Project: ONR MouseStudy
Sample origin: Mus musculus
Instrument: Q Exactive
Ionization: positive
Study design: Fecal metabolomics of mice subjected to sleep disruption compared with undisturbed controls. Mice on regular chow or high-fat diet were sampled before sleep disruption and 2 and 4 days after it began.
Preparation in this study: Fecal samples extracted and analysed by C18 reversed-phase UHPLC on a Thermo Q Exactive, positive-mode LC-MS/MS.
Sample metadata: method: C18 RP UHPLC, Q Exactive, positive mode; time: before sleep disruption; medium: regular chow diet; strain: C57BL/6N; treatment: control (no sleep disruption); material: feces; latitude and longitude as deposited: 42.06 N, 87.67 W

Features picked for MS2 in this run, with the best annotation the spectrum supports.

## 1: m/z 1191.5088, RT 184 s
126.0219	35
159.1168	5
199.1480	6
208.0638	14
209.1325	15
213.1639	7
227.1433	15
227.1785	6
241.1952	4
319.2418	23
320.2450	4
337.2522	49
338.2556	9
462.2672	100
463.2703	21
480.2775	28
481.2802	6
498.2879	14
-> Unknown.

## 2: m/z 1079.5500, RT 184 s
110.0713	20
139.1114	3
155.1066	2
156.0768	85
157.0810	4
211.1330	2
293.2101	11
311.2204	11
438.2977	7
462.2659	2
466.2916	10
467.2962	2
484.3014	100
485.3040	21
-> Unassigned.

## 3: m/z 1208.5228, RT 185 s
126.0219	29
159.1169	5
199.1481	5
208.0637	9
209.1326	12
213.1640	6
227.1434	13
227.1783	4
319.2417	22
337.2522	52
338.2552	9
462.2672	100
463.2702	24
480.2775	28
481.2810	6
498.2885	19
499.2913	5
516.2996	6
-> No annotation.

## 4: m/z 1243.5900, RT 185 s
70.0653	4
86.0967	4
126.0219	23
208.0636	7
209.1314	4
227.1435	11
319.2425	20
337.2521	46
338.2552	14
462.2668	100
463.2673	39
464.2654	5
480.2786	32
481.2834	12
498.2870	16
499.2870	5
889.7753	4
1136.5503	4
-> Not annotated.

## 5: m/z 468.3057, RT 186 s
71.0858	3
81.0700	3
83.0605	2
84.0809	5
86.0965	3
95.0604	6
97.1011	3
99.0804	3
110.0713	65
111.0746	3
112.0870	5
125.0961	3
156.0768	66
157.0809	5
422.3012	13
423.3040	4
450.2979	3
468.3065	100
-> Likely formula C24H41N3O6 ([M+H]+, ion C24H42N3O6+).
Assigned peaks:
71.0858 C5H11+
84.0809 C5H10N+
86.0965 C5H12N+
95.0604 C5H7N2+
110.0713 C5H8N3+
112.0870 C5H10N3+
125.0961 C8H13O+
156.0768 C6H10N3O2+
422.3012 C23H40N3O4+ (loss of CH2O2)
450.2979 C24H40N3O5+ (loss of H2O)
468.3065 precursor

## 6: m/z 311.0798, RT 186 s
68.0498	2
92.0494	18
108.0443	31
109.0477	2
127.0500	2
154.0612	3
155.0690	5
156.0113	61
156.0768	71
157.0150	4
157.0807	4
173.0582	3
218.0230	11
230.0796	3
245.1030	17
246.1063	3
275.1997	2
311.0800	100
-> Level 2: Sulfadimethoxine | C12H14N4O4S | [M+H]+ | COc1cc(NS(=O)(=O)c2ccc(N)cc2)nc(OC)n1 The isomer Sulfadoxine (COc1ncnc(NS(=O)(=O)c2ccc(N)cc2)c1OC) fits about as well.
Assigned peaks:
92.0494 C6H6N+
108.0443 C6H6NO+
127.0500 C5H7N2O2+
154.0612 C6H8N3O2+
156.0113 C6H6NO2S+
156.0768 C6H10N3O2+
218.0230 C6H8N3O4S+ (loss of C6H7N)
245.1030 C12H13N4O2+ (loss of H2O2S)
311.0800 precursor

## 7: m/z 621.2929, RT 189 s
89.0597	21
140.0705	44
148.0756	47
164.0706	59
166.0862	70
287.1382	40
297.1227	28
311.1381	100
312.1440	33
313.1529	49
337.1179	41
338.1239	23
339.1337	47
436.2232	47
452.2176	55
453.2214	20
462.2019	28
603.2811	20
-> Likely formula C33H40N4O8 ([M+H]+, ion C33H41N4O8+).
Assigned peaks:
140.0705 C7H10NO2+
148.0756 C9H10NO+
164.0706 C9H10NO2+
166.0862 C9H12NO2+
287.1382 C16H19N2O3+
297.1227 C17H17N2O3+
311.1381 C18H19N2O3+
313.1529 C18H21N2O3+
337.1179 C19H17N2O4+
338.1239 C16H20NO7+
339.1337 C19H19N2O4+
436.2232 C25H30N3O4+
452.2176 C25H30N3O5+
462.2019 C26H28N3O5+
603.2811 C33H39N4O7+ (loss of H2O)

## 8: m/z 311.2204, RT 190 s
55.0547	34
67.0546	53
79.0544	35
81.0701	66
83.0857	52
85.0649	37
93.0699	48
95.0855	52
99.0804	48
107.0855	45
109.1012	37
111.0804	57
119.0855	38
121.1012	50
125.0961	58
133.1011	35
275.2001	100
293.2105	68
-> The ion is C18H31O4+.
Assigned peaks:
55.0547 C4H7+
67.0546 C5H7+
79.0544 C6H7+
81.0701 C6H9+
83.0857 C6H11+
85.0649 C5H9O+
93.0699 C7H9+
95.0855 C7H11+
99.0804 C6H11O+
107.0855 C8H11+
109.1012 C8H13+
111.0804 C7H11O+
119.0855 C9H11+
125.0961 C8H13O+
275.2001 C18H27O2+ (loss of 2 H2O)
293.2105 C18H29O3+ (loss of H2O)

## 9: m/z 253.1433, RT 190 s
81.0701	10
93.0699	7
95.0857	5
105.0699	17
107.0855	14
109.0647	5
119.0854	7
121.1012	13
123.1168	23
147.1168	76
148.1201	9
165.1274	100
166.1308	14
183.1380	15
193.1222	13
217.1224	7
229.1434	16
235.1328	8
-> The ion is C14H21O4+.
Assigned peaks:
81.0701 C6H9+
93.0699 C7H9+
95.0857 C7H11+
105.0699 C8H9+
107.0855 C8H11+
109.0647 C7H9O+
119.0854 C9H11+
123.1168 C9H15+
147.1168 C11H15+
165.1274 C11H17O+ (loss of C3H4O3)
183.1380 C11H19O2+ (loss of C3H2O2)
193.1222 C12H17O2+ (loss of C2H4O2)
217.1224 C14H17O2+ (loss of 2 H2O)
235.1328 C14H19O3+ (loss of H2O)

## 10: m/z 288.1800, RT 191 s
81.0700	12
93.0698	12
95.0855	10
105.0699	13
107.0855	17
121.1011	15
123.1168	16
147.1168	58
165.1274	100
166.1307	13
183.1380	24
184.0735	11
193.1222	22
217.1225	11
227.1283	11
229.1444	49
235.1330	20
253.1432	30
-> Likely formula C14H22O5 ([M+NH4]+, ion C14H26NO5+).
Assigned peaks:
81.0700 C6H9+
93.0698 C7H9+
95.0855 C7H11+
105.0699 C8H9+
107.0855 C8H11+
123.1168 C9H15+
147.1168 C11H15+
165.1274 C11H17O+
183.1380 C11H19O2+
184.0735 C9H12O4+•
193.1222 C12H17O2+ (loss of C2H9NO3)
217.1225 C14H17O2+ (loss of H9NO3)
227.1283 C12H19O4+ (loss of C2H7NO)
229.1444 C12H21O4+ (loss of C2H5NO)
235.1330 C14H19O3+ (loss of 2 H2O + NH3)
253.1432 C14H21O4+ (loss of H2O + NH3)

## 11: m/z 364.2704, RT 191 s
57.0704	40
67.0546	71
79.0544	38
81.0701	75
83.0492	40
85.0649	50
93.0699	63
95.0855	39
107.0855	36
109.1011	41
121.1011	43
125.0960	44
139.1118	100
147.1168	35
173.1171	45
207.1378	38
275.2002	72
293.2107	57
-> The ion is C18H38NO6+.
Assigned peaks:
57.0704 C4H9+
67.0546 C5H7+
79.0544 C6H7+
81.0701 C6H9+
83.0492 C5H7O+
85.0649 C5H9O+
93.0699 C7H9+
95.0855 C7H11+
107.0855 C8H11+
109.1011 C8H13+
125.0960 C8H13O+
139.1118 C9H15O+
147.1168 C11H15+
173.1171 C9H17O3+
275.2002 C18H27O2+ (loss of H11NO4)
293.2107 C18H29O3+ (loss of H9NO3)

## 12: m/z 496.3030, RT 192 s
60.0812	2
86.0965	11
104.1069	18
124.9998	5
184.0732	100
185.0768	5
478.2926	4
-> [M+H]+ of PC 15:0, C23H46NO8P.
Assigned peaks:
86.0965 C5H12N+
104.1069 C5H14NO+
124.9998 C2H6O4P+
184.0732 C5H15NO4P+
478.2926 C23H45NO7P+ (loss of H2O)

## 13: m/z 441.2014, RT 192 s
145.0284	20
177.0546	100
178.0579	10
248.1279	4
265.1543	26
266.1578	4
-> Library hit: Diferuloyl putrescine; C24H28N2O6; [M+H]+; c1(O)ccc(C=CC(=O)NCCCCNC(=O)C=Cc2ccc(O)c(OC)c2)cc1OC.
Assigned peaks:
145.0284 C9H5O2+
177.0546 C10H9O3+ feruloyl acylium
248.1279 C14H18NO3+
265.1543 C14H21N2O3+

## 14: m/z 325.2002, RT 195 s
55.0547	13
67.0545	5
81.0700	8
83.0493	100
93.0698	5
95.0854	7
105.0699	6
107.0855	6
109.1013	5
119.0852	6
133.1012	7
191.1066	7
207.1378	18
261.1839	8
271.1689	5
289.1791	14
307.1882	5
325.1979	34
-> The ion is C18H29O5+.
Assigned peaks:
55.0547 C4H7+
67.0545 C5H7+
81.0700 C6H9+
83.0493 C5H7O+
93.0698 C7H9+
95.0854 C7H11+
105.0699 C8H9+
107.0855 C8H11+
109.1013 C8H13+
119.0852 C9H11+
191.1066 C12H15O2+
207.1378 C13H19O2+
261.1839 C17H25O2+ (loss of CH2O2 + H2O)
271.1689 C18H23O2+ (loss of 3 H2O)
289.1791 C18H25O3+ (loss of 2 H2O)
325.1979 precursor

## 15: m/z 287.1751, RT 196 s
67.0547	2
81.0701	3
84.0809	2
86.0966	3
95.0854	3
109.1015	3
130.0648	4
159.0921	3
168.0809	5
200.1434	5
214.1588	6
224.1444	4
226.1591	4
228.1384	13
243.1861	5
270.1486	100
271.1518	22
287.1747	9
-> Likely formula C17H22N2O2 ([M+H]+, ion C17H23N2O2+).
Assigned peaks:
168.0809 C12H10N+
200.1434 C14H18N+ (loss of C3H5NO2)
214.1588 C15H20N+ (loss of C2H3NO2)
226.1591 C16H20N+ (loss of CH3NO2)
228.1384 C15H18NO+ (loss of C2H5NO)
243.1861 C16H23N2+ (loss of CO2)
270.1486 C17H20NO2+ (loss of NH3)
287.1747 precursor

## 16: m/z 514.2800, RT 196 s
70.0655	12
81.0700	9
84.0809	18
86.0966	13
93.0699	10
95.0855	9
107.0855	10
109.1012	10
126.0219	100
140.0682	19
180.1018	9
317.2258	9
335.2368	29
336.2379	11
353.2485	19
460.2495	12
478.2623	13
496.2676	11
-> Likely formula C26H43NO7S ([M+H]+, ion C26H44NO7S+). Likely class: Steroids and steroid derivatives.
Assigned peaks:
70.0655 C4H8N+
81.0700 C6H9+
84.0809 C5H10N+
86.0966 C5H12N+
93.0699 C7H9+
95.0855 C7H11+
107.0855 C8H11+
109.1012 C8H13+
126.0219 C2H8NO3S+
180.1018 C10H14NO2+
317.2258 C24H29+
335.2368 C24H31O+
353.2485 C24H33O2+
460.2495 C26H38NO4S+ (loss of 3 H2O)
478.2623 C26H40NO5S+ (loss of 2 H2O)
Possible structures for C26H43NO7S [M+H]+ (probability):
CC(CCC(=O)NCCS(=O)(=O)O)C1CCC2C3C(=O)C(O)C4CC(O)CCC4(C)C3CCC12C (in silico), p=0.06
7-oxo-taurodeoxycholate, CC(CCC(=O)NCCS(=O)(=O)O)C1CCC2C3C(=O)CC4CC(O)CCC4(C)C3CC(O)C12C, p=0.06
something else, p=0.88

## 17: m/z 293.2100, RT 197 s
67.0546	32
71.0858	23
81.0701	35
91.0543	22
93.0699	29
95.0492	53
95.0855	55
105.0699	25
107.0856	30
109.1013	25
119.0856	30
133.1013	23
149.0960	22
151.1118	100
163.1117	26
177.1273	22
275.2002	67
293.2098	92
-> The ion is C18H29O3+.
Assigned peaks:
67.0546 C5H7+
71.0858 C5H11+
81.0701 C6H9+
91.0543 C7H7+
93.0699 C7H9+
95.0492 C6H7O+
95.0855 C7H11+
105.0699 C8H9+
107.0856 C8H11+
109.1013 C8H13+
119.0856 C9H11+
149.0960 C10H13O+
151.1118 C10H15O+
163.1117 C11H15O+
177.1273 C12H17O+
275.2002 C18H27O2+ (loss of H2O)
293.2098 precursor

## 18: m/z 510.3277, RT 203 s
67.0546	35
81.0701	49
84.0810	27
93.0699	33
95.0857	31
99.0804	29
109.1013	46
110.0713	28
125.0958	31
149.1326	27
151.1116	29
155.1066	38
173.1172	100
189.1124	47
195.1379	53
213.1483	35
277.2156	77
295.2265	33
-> The ion is C24H48NO10+.
Assigned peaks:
67.0546 C5H7+
81.0701 C6H9+
93.0699 C7H9+
95.0857 C7H11+
99.0804 C6H11O+
109.1013 C8H13+
125.0958 C8H13O+
149.1326 C11H17+
151.1116 C10H15O+
155.1066 C9H15O2+
173.1172 C9H17O3+
189.1124 C9H17O4+
195.1379 C12H19O2+
213.1483 C12H21O3+
277.2156 C18H29O2+

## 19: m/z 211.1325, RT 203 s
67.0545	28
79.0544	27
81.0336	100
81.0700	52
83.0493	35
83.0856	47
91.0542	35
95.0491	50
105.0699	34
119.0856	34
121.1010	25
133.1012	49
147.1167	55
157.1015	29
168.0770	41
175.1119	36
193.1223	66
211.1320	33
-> Level 4: C12H19O3+.
Assigned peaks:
67.0545 C5H7+
79.0544 C6H7+
81.0336 C5H5O+
81.0700 C6H9+
83.0493 C5H7O+
83.0856 C6H11+
91.0542 C7H7+
95.0491 C6H7O+
105.0699 C8H9+
119.0856 C9H11+ (loss of C3H8O3)
147.1167 C11H15+ (loss of CH2O2 + H2O)
157.1015 C12H13+ (loss of 3 H2O)
175.1119 C12H15O+ (loss of 2 H2O)
193.1223 C12H17O2+ (loss of H2O)
211.1320 precursor

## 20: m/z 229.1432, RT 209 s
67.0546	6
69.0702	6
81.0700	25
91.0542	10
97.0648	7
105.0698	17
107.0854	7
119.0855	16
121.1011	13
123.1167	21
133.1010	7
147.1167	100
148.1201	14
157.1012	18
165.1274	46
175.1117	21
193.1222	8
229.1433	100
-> The ion is C12H21O4+.
Assigned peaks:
67.0546 C5H7+
69.0702 C5H9+
81.0700 C6H9+
91.0542 C7H7+
97.0648 C6H9O+
105.0698 C8H9+
107.0854 C8H11+
119.0855 C9H11+
123.1167 C9H15+
147.1167 C11H15+ (loss of CH6O4)
157.1012 C12H13+ (loss of H8O4)
165.1274 C11H17O+ (loss of CH2O2 + H2O)
175.1117 C12H15O+ (loss of 3 H2O)
193.1222 C12H17O2+ (loss of 2 H2O)
229.1433 precursor

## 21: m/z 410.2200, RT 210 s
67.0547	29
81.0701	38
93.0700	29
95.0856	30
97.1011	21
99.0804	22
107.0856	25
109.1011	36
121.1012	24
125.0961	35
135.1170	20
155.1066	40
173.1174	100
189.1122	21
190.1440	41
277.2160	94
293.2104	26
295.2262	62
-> The ion is C18H36NO7S+.
Assigned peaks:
67.0547 C5H7+
81.0701 C6H9+
93.0700 C7H9+
95.0856 C7H11+
97.1011 C7H13+
99.0804 C6H11O+
107.0856 C8H11+
109.1011 C8H13+
125.0961 C8H13O+
135.1170 C10H15+
155.1066 C9H15O2+
173.1174 C9H17O3+
189.1122 C9H17O4+
190.1440 C9H20NO3+

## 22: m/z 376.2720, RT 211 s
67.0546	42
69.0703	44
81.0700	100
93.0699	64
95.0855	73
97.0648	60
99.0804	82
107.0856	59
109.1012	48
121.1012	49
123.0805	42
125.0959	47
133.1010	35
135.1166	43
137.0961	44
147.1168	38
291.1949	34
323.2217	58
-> The ion is C19H38NO6+.
Assigned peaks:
67.0546 C5H7+
69.0703 C5H9+
81.0700 C6H9+
93.0699 C7H9+
95.0855 C7H11+
97.0648 C6H9O+
99.0804 C6H11O+
107.0856 C8H11+
109.1012 C8H13+
123.0805 C8H11O+
125.0959 C8H13O+
135.1166 C10H15+
137.0961 C9H13O+
147.1168 C11H15+
291.1949 C18H27O3+ (loss of CH11NO3)
323.2217 C19H31O4+ (loss of 2 H2O + NH3)

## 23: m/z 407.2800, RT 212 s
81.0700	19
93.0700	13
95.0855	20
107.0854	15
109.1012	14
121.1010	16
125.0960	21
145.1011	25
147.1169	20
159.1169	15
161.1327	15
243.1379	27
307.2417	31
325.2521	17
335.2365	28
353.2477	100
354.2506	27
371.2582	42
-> Formula C24H38O5, ion [M+H]+. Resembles 3-alpha-7-beta-12-keto (C12CC(=O)C3(C)C(C(C)CCC(=O)O)CCC3C1C(O)CC1CC(O)CCC12C) but not peak for peak; possibly an isomer.
Assigned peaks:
81.0700 C6H9+
93.0700 C7H9+
95.0855 C7H11+
107.0854 C8H11+
109.1012 C8H13+
145.1011 C11H13+
147.1169 C11H15+
159.1169 C12H15+
161.1327 C12H17+
307.2417 C23H31+
325.2521 C23H33O+ (loss of CH6O4)
335.2365 C24H31O+ (loss of H8O4)
353.2477 C24H33O2+ (loss of 3 H2O)
371.2582 C24H35O3+ (loss of 2 H2O)

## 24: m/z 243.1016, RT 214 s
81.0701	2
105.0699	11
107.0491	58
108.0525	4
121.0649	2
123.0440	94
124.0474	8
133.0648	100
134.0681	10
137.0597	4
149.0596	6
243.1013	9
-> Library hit: Equol; C15H14O3; [M+H]+; Oc1ccc(C2COc3cc(O)ccc3C2)cc1.
Assigned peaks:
81.0701 C6H9+
105.0699 C8H9+
107.0491 C7H7O+ hydroxybenzyl
121.0649 C8H9O+
123.0440 C7H7O2+
133.0648 C9H9O+
137.0597 C8H9O2+
149.0596 C9H9O2+ (loss of C6H6O)
243.1013 precursor

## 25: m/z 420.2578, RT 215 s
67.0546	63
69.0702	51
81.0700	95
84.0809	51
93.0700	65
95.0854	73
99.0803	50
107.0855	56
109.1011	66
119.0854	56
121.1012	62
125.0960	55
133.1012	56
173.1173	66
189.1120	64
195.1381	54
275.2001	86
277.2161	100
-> The ion is C20H38NO8+.
Assigned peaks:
67.0546 C5H7+
69.0702 C5H9+
81.0700 C6H9+
93.0700 C7H9+
95.0854 C7H11+
99.0803 C6H11O+
107.0855 C8H11+
109.1011 C8H13+
119.0854 C9H11+
125.0960 C8H13O+
173.1173 C9H17O3+
189.1120 C9H17O4+
195.1381 C12H19O2+
275.2001 C18H27O2+
277.2161 C18H29O2+

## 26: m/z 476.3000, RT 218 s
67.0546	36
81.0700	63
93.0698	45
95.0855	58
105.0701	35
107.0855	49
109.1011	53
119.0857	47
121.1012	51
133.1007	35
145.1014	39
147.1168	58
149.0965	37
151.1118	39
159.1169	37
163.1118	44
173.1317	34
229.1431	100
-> The ion is C27H42NO6+.
Assigned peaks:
67.0546 C5H7+
81.0700 C6H9+
93.0698 C7H9+
95.0855 C7H11+
105.0701 C8H9+
107.0855 C8H11+
109.1011 C8H13+
119.0857 C9H11+
145.1014 C11H13+
147.1168 C11H15+
149.0965 C10H13O+
151.1118 C10H15O+
159.1169 C12H15+
163.1118 C11H15O+
173.1317 C13H17+
229.1431 C12H21O4+

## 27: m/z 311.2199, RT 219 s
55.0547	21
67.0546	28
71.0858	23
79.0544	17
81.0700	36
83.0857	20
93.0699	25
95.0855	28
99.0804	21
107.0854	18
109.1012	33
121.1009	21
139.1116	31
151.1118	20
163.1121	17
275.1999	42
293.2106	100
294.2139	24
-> The ion is C18H31O4+.
Assigned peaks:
55.0547 C4H7+
67.0546 C5H7+
71.0858 C5H11+
79.0544 C6H7+
81.0700 C6H9+
83.0857 C6H11+
93.0699 C7H9+
95.0855 C7H11+
99.0804 C6H11O+
107.0854 C8H11+
109.1012 C8H13+
139.1116 C9H15O+
151.1118 C10H15O+
163.1121 C11H15O+
275.1999 C18H27O2+ (loss of 2 H2O)
293.2106 C18H29O3+ (loss of H2O)

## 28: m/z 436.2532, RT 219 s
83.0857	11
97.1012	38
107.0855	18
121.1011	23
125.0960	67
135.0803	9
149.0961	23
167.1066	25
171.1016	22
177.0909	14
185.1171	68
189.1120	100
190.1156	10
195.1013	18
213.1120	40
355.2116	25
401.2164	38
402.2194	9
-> Likely formula C20H34O9 ([M+NH4]+, ion C20H38NO9+).
Assigned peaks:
83.0857 C6H11+
97.1012 C7H13+
107.0855 C8H11+
125.0960 C8H13O+
135.0803 C9H11O+
149.0961 C10H13O+
167.1066 C10H15O2+
171.1016 C9H15O3+
177.0909 C11H13O2+
185.1171 C10H17O3+
189.1120 C9H17O4+
195.1013 C11H15O3+
213.1120 C11H17O4+
355.2116 C19H31O6+ (loss of CH7NO3)
401.2164 C20H33O8+ (loss of H2O + NH3)

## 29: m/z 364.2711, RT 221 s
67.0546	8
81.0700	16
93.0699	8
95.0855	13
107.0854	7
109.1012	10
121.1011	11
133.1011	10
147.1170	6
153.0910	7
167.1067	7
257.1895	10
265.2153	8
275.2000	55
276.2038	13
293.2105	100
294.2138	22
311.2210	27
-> Likely formula C18H34O6 ([M+NH4]+, ion C18H38NO6+).
Assigned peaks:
67.0546 C5H7+
81.0700 C6H9+
93.0699 C7H9+
95.0855 C7H11+
107.0854 C8H11+
109.1012 C8H13+
147.1170 C11H15+
153.0910 C9H13O2+
167.1067 C10H15O2+
265.2153 C17H29O2+ (loss of CH9NO4)
275.2000 C18H27O2+ (loss of H11NO4)
293.2105 C18H29O3+ (loss of H9NO3)
311.2210 C18H31O4+ (loss of 2 H2O + NH3)
Possible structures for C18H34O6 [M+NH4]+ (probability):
Phloionic acid, O=C(O)CCCCCCCC(O)C(O)CCCCCCCC(=O)O, p=0.46
something else, p=0.54
